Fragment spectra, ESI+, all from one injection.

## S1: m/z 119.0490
* 59.9304 14.6
* 73.0838 4.1
* 77.9332 3.5
* 91.0541 100.0 [C7H7+ (CO lost)]
* 95.9436 4.6
* 119.0491 43.3 [precursor]
Interpretation: The ion is C8H7O+. May be an in-source fragment. (p = 1.00). Elutes at 8.4 min.

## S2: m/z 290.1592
* 60.0810 12.8 [C3H10N+]
* 62.9998 1.2
* 85.0283 29.2 [C4H5O2+]
* 101.0595 3.6 [C5H9O2+]
* 103.0388 2.4 [C4H7O3+]
* 129.0544 19.9 [C6H9O3+]
* 144.1015 2.9 [C7H14NO2+]
* 147.0647 1.6 [C6H11O4+]
* 155.0015 1.3
* 199.0471 2.3
* 213.0750 5.8 [C10H13O5+ (C3H11NO lost)]
* 231.0861 31.7 [C10H15O6+ (C3H9N lost)]
* 244.0692 3.7
* 290.1595 100.0 [precursor]
Interpretation: Lipid: CAR 6:1;O2 (C13H23NO6, [M+H]+). Elutes at 7.7 min.

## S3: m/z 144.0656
* 55.9347 5.0
* 60.0447 3.4
* 70.0653 11.6 [C4H8N+ (C2H2O3 lost)]
* 82.0653 13.3 [C5H8N+ (CH2O3 lost)]
* 84.9597 26.1
* 85.0283 12.1 [C4H5O2+ (C2H5NO lost)]
* 92.0791 3.8
* 98.0600 49.2 [C5H8NO+ (CH2O2 lost)]
* 98.0964 11.7
* 102.9700 4.6
* 103.0542 86.8
* 112.0395 3.7
* 116.9718 6.6
* 120.9648 7.8
* 126.0548 10.3 [C6H8NO2+ (H2O lost)]
* 126.0921 12.1
* 130.0499 97.5 [C5H8NO3+ (CH2 lost)]
* 144.0655 100.0 [precursor]
Interpretation: The ion is C6H10NO3+. (p = 0.95). Elutes at 7.6 min.

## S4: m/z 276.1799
* 60.0810 10.0 [C3H10N+]
* 69.0699 4.1 [C5H9+]
* 85.0284 52.7 [C4H5O2+]
* 97.0647 3.0 [C6H9O+]
* 103.0389 5.9 [C4H7O3+]
* 115.0752 6.6 [C6H11O2+]
* 144.1017 2.6 [C7H14NO2+]
* 145.0494 15.9 [C6H9O4+]
* 156.9762 1.8
* 163.0943 1.8
* 199.0965 3.5 [C10H15O4+ (C3H11NO lost)]
* 208.8816 2.0
* 217.1070 11.3 [C10H17O5+ (C3H9N lost)]
* 218.1080 1.9
* 226.8930 4.2
* 246.1893 1.8
* 252.8714 6.1
* 276.1801 100.0 [precursor]
Interpretation: Fragments are those of a acylcarnitine. Mass fits CAR 6:0;O, C13H25NO5, as [M+H]+. Only the carbons, unsaturation and extra oxygens of the chain are known. Elutes at 8.2 min.

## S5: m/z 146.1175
* 72.0808 13.2 [C4H10N+ (C3H6O2 lost)]
* 72.9371 2.1
* 86.0964 100.0 [C5H12N+ (C2H4O2 lost)]
* 100.0757 20.2 [C5H10NO+ (C2H6O lost)]
* 128.0495 2.3
* 146.1173 4.0 [precursor]
Interpretation: The ion is C7H16NO2+. Likely class: Carboxylic acids and derivatives. (p = 1.00). Elutes at 8.3 min.

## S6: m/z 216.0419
* 134.0597 2.1 [C8H8NO+ (CH3ClO2 lost)]
* 153.0100 4.4 [C8H6ClO+ (CH5NO2 lost)]
* 157.0050 15.2 [C7H6ClO2+ (C2H5NO lost)]
* 170.0366 100.0 [C8H9ClNO+ (CH2O2 lost)]
* 181.0048 10.4 [C9H6ClO2+ (H2O + NH3 lost)]
* 199.0155 29.8 [C9H8ClO3+ (NH3 lost)]
* 216.0421 8.1 [precursor]
Interpretation: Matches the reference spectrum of 3-Chlorotyrosine. Formula C9H10ClNO3, ion [M+H]+, structure NC(Cc1ccc(O)c(Cl)c1)C(=O)O. (Organic acids and derivatives / Carboxylic acids and derivatives). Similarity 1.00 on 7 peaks. Elutes at 7.6 min.

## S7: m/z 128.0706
* 55.0546 14.1 [C4H7+ (C2H3NO2 lost)]
* 55.9348 9.1
* 58.0291 2.8
* 68.0496 3.2 [C4H6N+ (C2H4O2 lost)]
* 82.0651 71.2 [C5H8N+ (CH2O2 lost)]
* 83.0855 26.6
* 86.0964 7.3
* 86.9927 4.8
* 100.0243 11.4
* 100.0755 18.0 [C5H10NO+ (CO lost)]
* 105.0032 17.8
* 110.0601 10.4 [C6H8NO+ (H2O lost)]
* 111.0446 4.1 [C6H7O2+ (NH3 lost)]
* 113.9637 12.5
* 118.0347 7.9
* 123.0137 4.6
* 128.0706 100.0 [precursor]
Interpretation: The ion is C6H10NO2+. (p = 0.99). Elutes at 7.9 min.

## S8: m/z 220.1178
* 57.0702 2.2
* 69.0699 2.7 [C5H9+]
* 72.0444 3.8 [C3H6NO+]
* 85.0645 4.4 [C5H9O+]
* 90.0550 100.0 [C3H8NO2+]
* 95.0486 2.3 [C6H7O+]
* 98.0238 4.4 [C4H4NO2+]
* 103.0754 7.8 [C5H11O2+ from *C(O)C(C)(C)CO]
* 111.0171 2.1
* 116.0341 11.6 [C4H6NO3+ from *C(=O)NCCC(=O)O]
* 124.0758 6.1 [C7H10NO+ (C2H8O4 lost)]
* 142.0863 4.8 [C7H12NO2+ (C2H6O3 lost)]
* 158.9064 2.3
* 174.1127 3.5 [C8H16NO3+ (CH2O2 lost)]
* 184.0969 25.4 [C9H14NO3+ (2 H2O lost)]
* 202.1073 41.6 [C9H16NO4+ (H2O lost)]
* 220.1180 58.5 [precursor]
Interpretation: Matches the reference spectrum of pantothenic acid. Formula C9H17NO5, ion [M+H]+, structure CC(C)(CO)C(O)C(=O)NCCC(=O)O. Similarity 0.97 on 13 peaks. Elutes at 7.8 min.

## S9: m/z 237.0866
* 74.0235 3.4 [C2H4NO2+]
* 94.0651 32.6 [C6H8N+]
* 99.0077 4.5 [C4H3O3+]
* 118.0650 3.2 [C8H8N+]
* 120.0443 4.6 [C7H6NO+ from *c1ccccc1NC=O]
* 136.0757 84.1 [C8H10NO+]
* 146.0600 58.9 [C9H8NO+ (C2H5NO3 lost)]
* 148.0391 2.4 [C8H6NO2+ from *C(=O)c1ccccc1NC=O]
* 150.0547 22.5 [C8H8NO2+ from *C(=O)c1ccccc1NC=O]
* 163.0866 5.3 [C9H11N2O+ (C2H2O3 lost)]
* 164.0707 18.6 [C9H10NO2+ from *CC(=O)c1ccccc1NC=O]
* 174.0549 66.1 [C10H8NO2+ (CH5NO2 lost)]
* 191.0816 6.6 [C10H11N2O2+ (CH2O2 lost)]
* 192.0654 100.0 [C10H10NO3+ (CH3NO lost)]
* 202.0497 39.5 [C11H8NO3+ (H2O + NH3 lost)]
* 213.9225 4.2
* 220.0601 37.9 [C11H10NO4+ (NH3 lost)]
* 237.0868 13.4 [precursor]
Interpretation: Putatively Formylkynurenine (C11H12N2O4, [M+H]+): NC(CC(=O)c1ccccc1NC=O)C(=O)O. Class: Organic oxygen compounds > Organooxygen compounds. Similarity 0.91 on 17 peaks. Elutes at 7.6 min.

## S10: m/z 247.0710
* 70.0650 4.5
* 130.0652 13.9 [C9H8N+]
* 132.0441 11.9 [C8H6NO+]
* 157.0759 14.1 [C10H9N2+ (C2H2O4 lost)]
* 158.0600 100.0 [C10H8NO+ (C2H3NO3 lost)]
* 173.0708 34.0 [C10H9N2O+ (C2H2O3 lost)]
* 174.0554 25.0 [C10H8NO2+ (C2H3NO2 lost)]
* 175.0860 21.0 [C10H11N2O+ (C2O3 lost)]
* 185.0706 4.4 [C11H9N2O+ (CH2O3 lost)]
* 201.0653 19.3 [C11H9N2O2+ (CH2O2 lost)]
* 202.0496 78.2 [C11H8NO3+ (CH3NO lost)]
* 219.0769 13.8 [C11H11N2O3+ (CO lost)]
* 229.0599 4.7 [C12H9N2O3+ (H2O lost)]
* 247.0738 13.7 [precursor]
Interpretation: Likely formula C12H10N2O4 ([M+H]+, ion C12H11N2O4+). (p = 0.85). Elutes at 7.7 min.
Ranked candidates for C12H10N2O4 [M+H]+: O=C1NC2(C(=O)O)CCC(=O)N2c2ccccc21 (0.15); none of these (0.85)

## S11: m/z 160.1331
* 55.0181 3.4
* 55.0546 7.2 [C4H7+]
* 56.9426 3.0
* 72.9371 12.0
* 83.0854 16.2 [C6H11+ (C2H7NO2 lost)]
* 90.9476 9.4
* 97.1013 22.7 [C7H13+ (CH5NO2 lost)]
* 107.0854 3.2
* 113.9637 49.3
* 124.1123 14.7 [C8H14N+ (2 H2O lost)]
* 125.0963 18.1 [C8H13O+ (H2O + NH3 lost)]
* 131.9743 28.5
* 141.9588 4.6
* 142.1227 100.0 [C8H16NO+ (H2O lost)]
* 143.1067 14.3 [C8H15O2+ (NH3 lost)]
* 148.9777 2.7
* 160.1331 23.5 [precursor]
Interpretation: The ion is C8H18NO2+. Likely class: Fatty Acyls. (p = 1.00). Elutes at 8.5 min.

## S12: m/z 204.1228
* 60.0446 8.6 [C2H6NO+]
* 85.0283 2.8
* 86.0964 100.0 [C5H12N+]
* 144.0641 3.2
* 160.0872 6.8
* 161.0905 35.5
* 163.0345 2.7
* 181.0448 4.2
* 187.0696 38.8
* 204.1228 4.3 [precursor]
Interpretation: The ion is C9H18NO4+. Likely class: Carboxylic acids and derivatives. (p = 0.99). Elutes at 8.3 min.

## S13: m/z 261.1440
* 84.0443 23.4 [C4H6NO+]
* 86.0963 94.1 [C5H12N+]
* 130.0498 19.0 [C5H8NO3+]
* 132.1018 100.0 [C6H14NO2+]
* 161.0389 4.3
* 179.0504 3.2
* 198.1123 22.5 [C10H16NO3+ (CH5NO2 lost)]
* 243.1354 2.0
* 244.1176 23.4 [C11H18NO5+ (NH3 lost)]
* 261.1456 27.0 [precursor]
Interpretation: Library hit: gamma-Glutamylleucine; C11H20N2O5; [M+H]+; CC(C)CC(NC(=O)CCC(N)C(=O)O)C(=O)O. Isomers are not excluded. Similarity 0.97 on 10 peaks. Elutes at 8.4 min.

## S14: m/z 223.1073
* 58.9554 2.1
* 92.0810 3.1
* 120.0806 91.5 [C8H10N+]
* 147.9414 2.0
* 149.0602 3.4
* 153.1143 2.7
* 166.0862 100.0 [C9H12NO2+ (C2H3NO lost)]
* 177.1022 32.9 [C10H13N2O+ (CH2O2 lost)]
* 181.9661 4.3
* 199.9768 3.8
* 204.9820 5.8
* 223.1087 7.0 [precursor]
Interpretation: Glycyl-phenylalanine, NCC(=O)NC(Cc1ccccc1)C(=O)O or a close isomer (C11H14N2O3, [M+H]+). Likely class: Carboxylic acids and derivatives. (p = 0.92). Elutes at 8.2 min.
Ranked candidates for C11H14N2O3 [M+H]+: Glycyl-phenylalanine, NCC(=O)NC(Cc1ccccc1)C(=O)O (0.92); none of these (0.08)

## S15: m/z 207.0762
* 74.0236 3.0
* 92.0789 4.9
* 106.0652 16.6 [C7H8N+]
* 119.0604 23.3 [C7H7N2+ (C3H4O3 lost)]
* 125.8851 3.2
* 134.0600 100.0 [C8H8NO+ (C2H3NO2 lost)]
* 141.0556 2.7
* 147.0559 3.9
* 154.1703 2.8
* 161.0708 33.1 [C9H9N2O+ (CH2O2 lost)]
* 172.0510 5.3
* 190.0503 5.5 [C10H8NO3+ (NH3 lost)]
* 207.0766 15.9 [precursor]
Interpretation: Likely formula C10H10N2O3 ([M+H]+, ion C10H11N2O3+). (p = 0.87). Elutes at 7.7 min.
Ranked candidates for C10H10N2O3 [M+H]+: 2-amino-3-(2,1-benzoxazol-3-yl)propanoic acid, NC(Cc1onc2ccccc12)C(=O)O (0.50); none of these (0.50)

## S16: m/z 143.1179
* 97.0076 2.5
* 98.0602 10.0 [C5H8NO+ (C2H7N lost)]
* 114.9651 2.3
* 116.0092 2.6
* 118.9673 2.8
* 120.0237 13.2
* 125.0234 2.3
* 126.0913 100.0 [C7H12NO+ (NH3 lost)]
* 143.1180 9.7 [precursor]
Interpretation: The ion is C7H15N2O+. (p = 1.00). Elutes at 8.0 min.
Ranked candidates for C7H14N2O [M+H]+: N-(3-aminopropyl)-2-methylprop-2-enamide, C=C(C)C(=O)NCCCN (0.08); N-(3-aminopropyl)cyclopropanecarboxamide, NCCCNC(=O)C1CC1 (0.06); none of these (0.86)

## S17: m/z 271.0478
* 74.0237 8.5 [C2H4NO2+]
* 99.0078 2.4 [C4H3O3+]
* 128.0260 10.5 [C6H7ClN+]
* 154.0054 2.3 [C7H5ClNO+]
* 170.0367 17.8 [C8H9ClNO+]
* 180.0211 100.0 [C9H7ClNO+ (C2H5NO3 lost)]
* 184.0161 5.5 [C8H7ClNO2+ (C3H5NO2 lost)]
* 197.0478 2.7 [C9H10ClN2O+ (C2H2O3 lost)]
* 198.0318 3.1 [C9H9ClNO2+ (C2H3NO2 lost)]
* 208.0158 7.1 [C10H7ClNO2+ (CH5NO2 lost)]
* 225.0425 4.6 [C10H10ClN2O2+ (CH2O2 lost)]
* 226.0264 20.0 [C10H9ClNO3+ (CH3NO lost)]
* 236.0111 7.3 [C11H7ClNO3+ (H2O + NH3 lost)]
* 253.0380 4.8
* 254.0213 7.0 [C11H9ClNO4+ (NH3 lost)]
* 271.0481 12.8 [precursor]
Interpretation: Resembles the [M+H]+ spectrum of Formylkynurenine (NC(CC(=O)c1ccccc1NC=O)C(=O)O, m/z 237.0870); the precursor differs by +Cl -H. Ion C11H12ClN2O4+, neutral C11H11ClN2O4. Most simply a chlorinated form, position undetermined. Treat the relationship as a lead only. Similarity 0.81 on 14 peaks. Elutes at 8.0 min.

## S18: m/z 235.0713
* 117.8841 3.9
* 120.0442 21.0 [C7H6NO+]
* 137.0711 6.0 [C7H9N2O+ (C4H2O3 lost)]
* 142.9610 4.0
* 146.0601 44.0 [C9H8NO+ (C2H3NO3 lost)]
* 147.0549 4.7 [C8H7N2O+ (C3H4O3 lost)]
* 172.0401 4.4 [C10H6NO2+ (CH5NO2 lost)]
* 179.1061 6.2
* 190.0498 100.0 [C10H8NO3+ (CH3NO lost)]
Interpretation: The ion is C11H11N2O4+. (p = 1.00). Elutes at 8.1 min.
Ranked candidates: 2-[(2-aminobenzoyl)amino]butanedioic acid, Nc1ccccc1C(=O)NC(CC(=O)O)C(=O)O as [M+H-H2O]+ (0.14); O=C(O)CC1NC(=O)c2ccccc2NC1=O as [M+H]+ (0.03); none of these (0.83)

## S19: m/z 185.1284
* 98.0600 3.2
* 100.0757 7.2 [C5H10NO+ (C4H7NO lost)]
* 125.1073 31.4 [C7H13N2+ (C2H4O2 lost)]
* 126.0913 100.0 [C7H12NO+ (C2H5NO lost)]
* 143.1179 21.5 [C7H15N2O+ (C2H2O lost)]
* 185.1284 38.5 [precursor]
Interpretation: The ion is C9H17N2O2+. Likely class: Pyrrolidines. (p = 1.00). Elutes at 8.0 min.

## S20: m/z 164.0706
* 55.9348 41.9
* 72.9372 8.4
* 90.9478 20.5
* 91.0541 31.2 [C7H7+ (C2H3NO2 lost)]
* 100.0242 43.2
* 108.0444 30.5 [C6H6NO+ (C3H4O lost)]
* 118.0350 19.3
* 119.0489 27.6 [C8H7O+ (CH3NO lost)]
* 120.9048 8.9
* 121.0648 100.0 [C8H9O+ (HNCO lost)]
* 123.9454 7.7
* 128.9627 8.7
* 136.0757 62.2 [C8H10NO+ (CO lost)]
* 146.0601 8.6 [C9H8NO+ (H2O lost)]
* 164.0694 44.5 [precursor]
Interpretation: The ion is C9H10NO2+. (p = 1.00). Elutes at 8.5 min.
Ranked candidates: Tyrosine, NC(Cc1ccc(O)cc1)C(=O)O as [M+H-H2O]+ (0.16); O=CNC=Cc1ccc(O)cc1 as [M+H]+ (0.04); none of these (0.80)

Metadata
Source: Homo sapiens
Preparation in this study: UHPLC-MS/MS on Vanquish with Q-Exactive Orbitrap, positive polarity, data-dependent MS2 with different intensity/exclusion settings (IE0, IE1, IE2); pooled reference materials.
Sample metadata: material: plasma; method: LC-MS/MS positive, data-dependent MS2 setting IE1
Title: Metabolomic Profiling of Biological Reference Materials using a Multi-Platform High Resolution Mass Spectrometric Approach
